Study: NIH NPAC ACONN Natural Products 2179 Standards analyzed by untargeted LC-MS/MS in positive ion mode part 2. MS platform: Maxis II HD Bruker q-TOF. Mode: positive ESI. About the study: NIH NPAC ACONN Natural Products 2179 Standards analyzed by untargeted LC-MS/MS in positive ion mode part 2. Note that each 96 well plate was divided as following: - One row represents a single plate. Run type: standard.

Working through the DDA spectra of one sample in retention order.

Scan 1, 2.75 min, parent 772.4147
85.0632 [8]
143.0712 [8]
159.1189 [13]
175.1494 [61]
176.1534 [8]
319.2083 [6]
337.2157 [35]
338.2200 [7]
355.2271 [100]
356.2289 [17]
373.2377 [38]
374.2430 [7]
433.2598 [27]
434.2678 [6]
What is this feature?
COC1C(O)C(C)OC(OC2C(CO)OC(OC3CC4CCC5C(CCC6(C)C(C7=CC(=O)OC7)CCC56O)C4(C)C(OC(C)=O)C3)C(O)C2O)C1O or a close isomer (C38H58O15, [M+NH4]+). Class: Steroids and steroid derivatives.
Structure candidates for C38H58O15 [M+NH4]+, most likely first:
44% COC1C(O)C(C)OC(OC2C(CO)OC(OC3CC4CCC5C(CCC6(C)C(C7=CC(=O)OC7)CCC56O)C4(C)C(OC(C)=O)C3)C(O)C2O)C1O
16% COC1C(O)C(OC2CC3CCC4C(CCC5(C)C(C6=CC(=O)OC6)CCC45O)C3(C)C(OC(C)=O)C2)OC(C)C1OC1OC(CO)C(O)C(O)C1O
8% COC1C(O)C(OC2CCC3(C)C(CCC4C3CCC3(C)C(C5=CC(=O)OC5)C(OC(C)=O)CC43O)C2)OC(C)C1OC1OC(CO)C(O)C(O)C1O
32% none of these

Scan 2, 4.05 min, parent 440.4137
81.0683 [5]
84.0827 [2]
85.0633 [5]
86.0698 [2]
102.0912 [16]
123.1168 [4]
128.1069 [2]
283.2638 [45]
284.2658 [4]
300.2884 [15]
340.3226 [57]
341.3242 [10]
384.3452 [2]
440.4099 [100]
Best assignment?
Ion C27H54NO3+, likely [M+H]+ of C27H53NO3; structure open.
Structure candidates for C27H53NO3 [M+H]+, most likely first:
20% CCCCCCCCCCCCCCCC(=O)OCCN1C(C)(C)CC(O)CC1(C)C (in silico)
80% none of these
